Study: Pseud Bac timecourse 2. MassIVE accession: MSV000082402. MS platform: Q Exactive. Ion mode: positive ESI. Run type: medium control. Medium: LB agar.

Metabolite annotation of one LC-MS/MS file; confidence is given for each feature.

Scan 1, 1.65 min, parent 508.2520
strong (>30%): 110.0713 [C5H8N3+] 508.2516 [C22H34N7O7+ precursor]
medium (5-30%): 227.1142 86.0966 [C5H12N+] 391.2091 [C18H27N6O4+ (C4H7NO3 lost)] 419.2040 [C19H27N6O5+ (C3H7NO2 lost)] 209.1035
weak (<5%): 156.0769 93.0448 437.2145 83.0606 181.1086 490.2411 138.0663 166.0613 373.1990 223.1554 251.1504 254.1499
Which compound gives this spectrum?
Likely formula C22H33N7O7 ([M+H]+, ion C22H34N7O7+). Class: Polypeptides. Confidence 0.96.
Candidates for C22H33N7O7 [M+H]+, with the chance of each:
  CCC(C)C(NC(=O)CNC(=O)C1CCC(=O)N1)C(=O)NC(Cc1cnc[nH]1)C(=O)NC(C)C(=O)O (in silico): 21%
  not listed: 79%

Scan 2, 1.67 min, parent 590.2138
strong (>30%): 167.0817 [C8H11N2O2+] 244.1295 [C10H18N3O4+] 102.0550 [C4H8NO2+] 372.1227 [C15H22N3O6S+] 148.0605 [C5H10NO4+] 219.0977 [C8H15N2O5+] 243.0801 116.0707 [C5H10NO2+] 201.0870 [C8H13N2O4+] 215.0852 84.0446 [C4H6NO+]
medium (5-30%): 130.0499 [C5H8NO3+] 147.0767 [C5H11N2O3+] 213.1596 [C11H21N2O2+] 263.1392 [C14H19N2O3+] 443.1606 185.1649 [C10H21N2O+] 86.0965 [C5H12N+] 183.0767 [C8H11N2O3+] 120.0807 [C8H10N+] 155.0815 [C7H11N2O2+] 344.1284 227.1029 [C10H15N2O4+]
weak (<5%): 184.0611 397.1549 330.1306 173.0926 199.1436 104.0535 283.1664 395.1604 90.0549
Best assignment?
Likely formula C23H35N5O11S ([M+H]+, ion C23H36N5O11S+). Class: Polypeptides. Confidence 0.97.
Candidates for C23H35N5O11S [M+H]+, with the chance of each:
  CSCCC(NC(=O)C1CCC(=O)N1)C(=O)NC(CCC(=O)O)C(=O)NC(C)C(=O)NC(CCC(=O)O)C(=O)O (in silico): 23%
  not listed: 77%

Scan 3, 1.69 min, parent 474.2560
strong (>30%): 243.1341 [C11H19N2O4+] 214.1188 [C9H16N3O3+] 197.1285 [C10H17N2O2+] 343.1618 [C14H23N4O6+ (C6H13NO2 lost)] 86.0966 [C5H12N+] 197.0922 [C9H13N2O3+] 244.0930 [C9H14N3O5+] 169.0974 [C8H13N2O2+]
medium (5-30%): 132.1020 [C6H14NO2+] 226.0823 [C9H12N3O4+] 102.0551 [C4H8NO2+] 411.2245 [C19H31N4O6+ (CH5NO2 lost)] 216.0981 [C8H14N3O4+] 326.1348 [C14H20N3O6+ (C6H16N2O2 lost)] 261.1445 [C11H21N2O5+] 84.0446 [C4H6NO+] 87.0555 [C3H7N2O+] 375.1899 186.1239 [C8H16N3O2+] 199.0716 [C8H11N2O4+] 298.1400 [C13H20N3O5+ (C7H16N2O3 lost)] 474.2538 [C20H36N5O8+ precursor] 393.2133 [C19H29N4O5+ (CH7NO3 lost)] 127.0865 [C6H11N2O+] 185.0559 [C7H9N2O4+] 110.0601 [C6H8NO+] 277.1182 229.1183 [C10H17N2O4+] 294.1454 [C14H20N3O4+ (C6H16N2O4 lost)] 339.1677 [C15H23N4O5+ (C5H13NO3 lost)] 457.2310 [C20H33N4O8+ (NH3 lost)] 456.2456 [C20H34N5O7+ (H2O lost)] 129.0658 [C5H9N2O2+] 246.1451 [C10H20N3O4+] 181.0607 [C8H9N2O3+] 171.0764 [C7H11N2O3+]
What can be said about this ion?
Likely formula C20H35N5O8 ([M+H]+, ion C20H36N5O8+). Confidence 0.98.
Candidates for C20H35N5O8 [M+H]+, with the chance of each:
  CC(C)CC(NC(=O)C(CCC(=O)O)NC(=O)C(CC(N)=O)NC(=O)C(N)C(C)C)C(=O)O (in silico): 10%
  CCC(C)C(NC(=O)C(CCC(=O)O)NC(=O)C(CC(N)=O)NC(=O)C(N)C(C)C)C(=O)O (in silico): 5%
  not listed: 85%

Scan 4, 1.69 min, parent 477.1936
strong (>30%): 477.1960 [C20H30N4NaO8+ precursor] 378.1276 237.1213 [C10H18N2NaO3+]
medium (5-30%): 263.0640 235.0694 [C9H12N2NaO4+] 281.0741 138.0526 [C5H9NNaO2+]
weak (<5%): 140.0684 [C5H11NNaO2+] 229.1550 249.0871 [C12H13N2O4+] 360.1165 [C15H19N3NaO6+ (C5H11NO2 lost)] 86.0965 [C5H12N+] 214.0531 150.0551
Annotation?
The ion is C20H30N4NaO8+. Class: Polypeptides. May be an in-source fragment. Confidence 0.95.

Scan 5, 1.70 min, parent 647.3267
strong (>30%): 304.1502 [C12H22N3O6+] 199.1078 [C9H15N2O3+] 231.0982 171.1130 [C8H15N2O2+]
medium (5-30%): 203.1028 [C8H15N2O4+] 86.0967 [C5H12N+] 207.0983 181.0973 [C9H13N2O2+] 286.1399 [C12H20N3O5+] 459.2433
weak (<5%): 140.0704 344.1817 268.1288 417.2365 189.0871 168.0659 116.0705 294.1828 187.1450 215.1413 147.1126 444.1149 99.8514
Which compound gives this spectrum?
Likely formula C27H46N6O12 ([M+H]+, ion C27H47N6O12+). Class: Polypeptides. Confidence 0.99.

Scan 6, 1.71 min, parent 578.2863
strong (>30%): 229.1550 [C11H21N2O3+] 120.0478 [C4H10NOS+] 376.1902 [C16H30N3O5S+]
medium (5-30%): 350.1386 [C13H24N3O6S+] 332.1278 [C13H22N3O5S+] 312.1917 [C15H26N3O4+] 185.0921 [C8H13N2O3+] 268.1292 [C12H18N3O4+] 358.1800 [C16H28N3O4S+] 181.0971 [C9H13N2O2+] 267.1342 [C13H19N2O4+] 148.0427 [C5H10NO2S+] 514.2863 [C23H40N5O8+ (CH4OS lost)] 155.0814 [C7H11N2O2+] 130.0863 [C6H12NO2+] 224.1040 [C10H14N3O3+] 245.0959 578.2836 [C24H44N5O9S+ precursor] 286.1396 [C12H20N3O5+] 203.1030 [C8H15N2O4+] 153.1024 [C8H13N2O+] 288.1015 167.0819 [C8H11N2O2+] 294.1816 [C15H24N3O3+] 259.0756 196.1082 [C9H14N3O2+]
weak (<5%): 175.1078 [C7H15N2O3+] 157.0975 [C7H13N2O2+] 314.1165 195.0767 183.1498 270.0916 222.0881 131.0161 242.1135 86.0966
What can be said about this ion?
Likely formula C24H43N5O9S ([M+H]+, ion C24H44N5O9S+). Class: Polypeptides. Confidence 0.96.

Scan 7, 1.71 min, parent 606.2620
strong (>30%): 245.0771 [C9H13N2O6+] 203.1027 [C8H15N2O4+] 231.0979 [C9H15N2O5+] 217.0821 [C8H13N2O5+] 346.1251 [C13H20N3O8+] 140.0707 [C7H10NO2+]
medium (5-30%): 243.1345 [C11H19N2O4+] 168.0658 [C8H10NO3+] 84.0446 [C4H6NO+] 181.0608 [C8H9N2O3+] 102.0551 [C4H8NO2+] 475.1671 [C18H27N4O11+ (C6H13NO2 lost)] 199.0715 [C8H11N2O4+] 86.0966 [C5H12N+] 185.0922 [C8H13N2O3+] 132.1021 [C6H14NO2+] 376.1717 [C15H26N3O8+] 227.0666 [C9H11N2O5+] 197.1285 [C10H17N2O2+] 328.1151 [C13H18N3O7+] 101.0712 [C4H9N2O+] 185.0558 [C7H9N2O4+] 358.1621 [C15H24N3O7+] 213.0874 [C9H13N2O4+] 88.0395 [C3H6NO2+] 606.2645 [C24H40N5O13+ precursor] 130.0498 [C5H8NO3+] 159.0766 [C6H11N2O3+] 447.1733 [C17H27N4O10+ (C7H13NO3 lost)] 310.1037 [C13H16N3O6+] 158.0816 [C7H12NO3+] 244.1300 [C10H18N3O4+] 457.1583 298.1400 [C13H20N3O5+]
weak (<5%): 186.0763 [C8H12NO4+] 588.2498 [C24H38N5O12+ (H2O lost)]
What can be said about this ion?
Likely formula C24H39N5O13 ([M+H]+, ion C24H40N5O13+). Confidence 0.96.

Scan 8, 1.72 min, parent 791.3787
strong (>30%): 187.1443 [C9H19N2O2+] 215.1393 [C10H19N2O3+] 217.0822
medium (5-30%): 187.1083 [C8H15N2O3+] 244.0930 86.0966 [C5H12N+] 431.2141 316.1507 413.2034 227.0665 512.2729 530.2820 229.1187 502.2890 201.1234 [C9H17N2O3+] 101.0712 [C4H9N2O+] 399.1871 215.1055 189.0874 641.3154 171.0767 [C7H11N2O3+] 241.1915 [C13H25N2O2+] 262.1041 298.1399 445.1933 84.0447 [C4H6NO+] 197.1282 [C10H17N2O2+] 659.3259 [C28H47N6O12+ (C4H8N2O3 lost)] 133.0607 [C4H9N2O3+] 312.1546 [C14H22N3O5+] 143.1182 [C7H15N2O+] 199.0717 577.2482
weak (<5%): 316.1873 417.1980 298.1770
Identity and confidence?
Likely formula C32H54N8O15 ([M+H]+, ion C32H55N8O15+). Confidence 0.97.

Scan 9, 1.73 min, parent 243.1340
strong (>30%): 86.0966 [C5H12N+ (C6H7NO4 lost)] 197.1287 [C10H17N2O2+ (CH2O2 lost)] 225.1238 [C11H17N2O3+ (H2O lost)] 84.0446 [C4H6NO+ (C7H13NO3 lost)]
medium (5-30%): 129.0660 [C5H9N2O2+ (C6H10O2 lost)] 141.0660 [C6H9N2O2+ (C5H10O2 lost)]
weak (<5%): 243.1322 [C11H19N2O4+ precursor] 113.0710 152.1069 169.1341 105.0701
Best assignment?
The ion is C11H19N2O4+. Confidence 1.00.

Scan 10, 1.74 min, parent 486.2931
strong (>30%): 183.1493 [C10H19N2O+] 486.2926 [C22H40N5O7+ precursor] 197.1286 [C10H17N2O2+] 387.2242 [C17H31N4O6+ (C5H9NO lost)] 169.1337 [C9H17N2O+] 211.1443 [C11H19N2O2+] 86.0966 [C5H12N+]
medium (5-30%): 268.1657 [C13H22N3O3+] 272.1606 [C12H22N3O4+] 310.2122 [C16H28N3O3+ (C6H12N2O4 lost)] 159.0766 [C6H11N2O3+] 367.2343 [C18H31N4O4+ (C4H9NO3 lost)] 468.2821 [C22H38N5O6+ (H2O lost)] 369.2140 [C17H29N4O5+ (C5H11NO2 lost)] 98.0601 [C5H8NO+] 171.1128 [C8H15N2O2+] 290.1709 [C12H24N3O5+ (C10H16N2O2 lost)] 120.0656 [C4H10NO3+]
weak (<5%): 300.1552 [C13H22N3O5+ (C9H18N2O2 lost)] 339.2390 126.0551 [C6H8NO2+] 292.2017 [C16H26N3O2+ (C6H14N2O5 lost)] 177.0871 [C6H13N2O4+] 325.2235 286.1757 424.2923 241.1547 385.2443 143.1181 264.2071 282.1439 282.2169 141.1389 254.1503
Identity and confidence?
Likely formula C22H39N5O7 ([M+H]+, ion C22H40N5O7+). Confidence 1.00.

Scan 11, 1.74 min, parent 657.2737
strong (>30%): 332.1453 185.0922 [C8H13N2O3+]
medium (5-30%): 157.0974 [C7H13N2O2+] 235.0927 314.1345 [C13H20N3O6+] 148.0605 [C5H10NO4+] 167.0816 [C8H11N2O2+]
weak (<5%): 217.0820 227.0665 116.0707 296.1238 199.0719 245.0765 130.0499 139.0868 342.2221 341.2186 298.1401 501.2291 181.0613 431.2134 423.1887 482.2247
What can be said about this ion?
The ion is C27H41N6O13+. Confidence 0.96.

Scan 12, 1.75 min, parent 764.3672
strong (>30%): 244.1658 [C11H22N3O3+] 217.1340 [C13H17N2O+] 764.3666 [C35H54N7O10S+ precursor] 196.0605 477.1963 700.3680 277.0852
medium (5-30%): 259.0748 147.1129 [C6H15N2O2+] 129.1024 [C6H13N2O+] 226.1551 [C11H20N3O2+] 213.0871 [C9H13N2O4+] 84.0810 [C5H10N+] 488.2863 167.0818 [C8H11N2O2+] 195.0762 [C9H11N2O3+] 185.0922 [C8H13N2O3+] 130.0864 [C6H12NO2+] 178.0502 245.1293 [C14H17N2O2+] 378.1282 310.1395 682.3582 746.3539 [C35H52N7O9S+ (H2O lost)] 521.2075 [C24H33N4O7S+] 120.0812 [C8H10N+] 237.1213 102.0552 [C4H8NO2+] 101.1076 [C5H13N2+] 356.1290 115.0393 [C5H7O3+] 292.1303 374.1402
weak (<5%): 116.0708 [C5H10NO2+] 209.1285 263.1393
Annotation?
Likely formula C35H53N7O10S ([M+H]+, ion C35H54N7O10S+). Confidence 0.96.
Candidates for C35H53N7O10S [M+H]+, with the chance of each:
  CS(=O)CCC(NC(=O)C(N)CCC(=O)O)C(=O)N1CCCC1C(=O)NC(Cc1ccccc1)C(=O)N1CCCC1C(=O)NC(CCCCN)C(=O)O (in silico): 23%
  not listed: 77%

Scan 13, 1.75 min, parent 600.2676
strong (>30%): 536.2694 [C23H39N5NaO8+ (CH4OS lost)] 600.2681 [C24H43N5NaO9S+ precursor]
medium (5-30%): 423.1850 379.1588 492.2439 308.1572 335.1334 282.1064
weak (<5%): 494.2220 334.1737 448.2179 197.0899 166.0843 282.1397 326.1323 251.1378 264.0962 308.1239 361.1493 556.2433 238.0801 487.1852 221.0894 86.0964 141.0636 466.1938
Which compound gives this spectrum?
Likely formula C24H43N5O9S ([M+Na]+, ion C24H43N5NaO9S+). Another ion of the same compound would help confirm this. Confidence 0.90.

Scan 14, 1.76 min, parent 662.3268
strong (>30%): 244.1295 306.1197 249.0985 147.0765 [C5H11N2O3+]
medium (5-30%): 391.2092 419.2039 221.1039 [C10H13N4O2+] 662.3263 [C29H44N9O9+ precursor] 227.1030 223.0832 [C9H11N4O3+] 130.0502 [C5H8NO3+]
weak (<5%): 110.0715 [C5H8N3+] 288.1100 278.1246 176.0822 231.0878 204.0767 373.1987 86.0964
What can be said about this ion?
Likely formula C29H43N9O9 ([M+H]+, ion C29H44N9O9+). Confidence 0.97.
Candidates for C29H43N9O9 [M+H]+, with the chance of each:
  CC(C)CC(NC(=O)CNC(=O)C(Cc1cnc[nH]1)NC(=O)C1CCC(=O)N1)C(=O)N1CCCC1C(=O)NC(CCC(N)=O)C(=O)O (in silico): 12%
  CCC(C)C(NC(=O)CNC(=O)C(Cc1cnc[nH]1)NC(=O)C1CCC(=O)N1)C(=O)N1CCCC1C(=O)NC(CCC(N)=O)C(=O)O (in silico): 9%
  not listed: 79%

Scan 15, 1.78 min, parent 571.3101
strong (>30%): 230.1138 [C9H16N3O4+]
medium (5-30%): 215.1393 [C10H19N2O3+] 213.0872 243.1341 133.0611 [C4H9N2O3+] 197.1283 [C10H17N2O2+]
weak (<5%): 329.1821 86.0966 225.1241 129.1022 116.0708 170.1175 84.0811 324.1918 215.1596
What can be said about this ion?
Likely formula C25H42N6O9 ([M+H]+, ion C25H43N6O9+). Confidence 0.98.
Candidates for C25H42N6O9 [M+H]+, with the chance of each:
  CCC(C)C(NC(=O)C(N)CCC(=O)O)C(=O)NC(C(=O)N1CCCC1C(=O)NC(CC(N)=O)C(=O)O)C(C)C: 49%
  not listed: 51%

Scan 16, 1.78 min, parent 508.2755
strong (>30%): 508.2747 [C22H39N5NaO7+ precursor] 407.2270
medium (5-30%): 446.2746 [C21H37N5NaO4+ (CH2O3 lost)] 464.2487 304.1994 110.0714 [C5H8N3+]
weak (<5%): 361.2206 490.2656 [C22H37N5NaO6+ (H2O lost)] 129.1023 [C6H13N2O+] 350.2061 332.1948 84.0810 [C5H10N+] 389.2158 237.1219 314.1823 207.1131 308.1591 86.0964 169.0969 141.1023 347.2064 253.1185 265.9352 203.9711 412.8287 219.1120 83.0269
Best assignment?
Likely formula C22H39N5O7 ([M+Na]+, ion C22H39N5NaO7+). Class: Polypeptides. Confidence 0.95.

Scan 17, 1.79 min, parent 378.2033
strong (>30%): 233.1287 [C13H17N2O2+ (C6H11NO3 lost)] 136.0758 [C8H10NO+] 261.1233 [C14H17N2O3+ (C5H11NO2 lost)] 281.1495 [C14H21N2O4+ (C5H7NO lost)]
medium (5-30%): 86.0966 [C5H12N+] 378.2043 [C19H28N3O5+ precursor] 215.1385 [C10H19N2O3+ (C9H9NO2 lost)] 116.0705 [C5H10NO2+] 235.1441 [C13H19N2O2+ (C6H9NO3 lost)]
weak (<5%): 110.0716 [C5H8N3+] 229.1184 [C10H17N2O4+ (C9H11NO lost)] 201.1230 279.1343 150.0588 263.1387 87.0997 121.0649 104.0531 265.0833 133.0315 84.0806 129.1023 212.2358 164.0476
Annotation?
Likely formula C19H27N3O5 ([M+H]+, ion C19H28N3O5+). Confidence 1.00.
Candidates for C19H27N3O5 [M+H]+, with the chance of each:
  Pro-Tyr-Val, CC(C)C(NC(=O)C(Cc1ccc(O)cc1)NC(=O)C1CCCN1)C(=O)O: 48%
  not listed: 52%

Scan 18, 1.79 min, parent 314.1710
strong (>30%): 197.1286 [C10H17N2O2+ (C4H7NO3 lost)] 86.0966 [C5H12N+] 90.0551 [C3H8NO2+]
medium (5-30%): 84.0446 [C4H6NO+] 225.1238 [C11H17N2O3+ (C3H7NO2 lost)] 129.0657 [C5H9N2O2+ (C9H15NO3 lost)] 141.0659 [C6H9N2O2+ (C8H15NO3 lost)] 110.0714 [C5H8N3+] 156.0775 [C6H10N3O2+ (C8H14O3 lost)]
weak (<5%): 201.1238 [C9H17N2O3+ (C5H7NO2 lost)] 129.1021 [C6H13N2O+ (C8H11NO4 lost)] 203.1388 314.1695 [C14H24N3O5+ precursor] 217.1176 157.1340 113.0712 84.0814 286.0624
Identity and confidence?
The ion is C14H24N3O5+. Confidence 1.00.
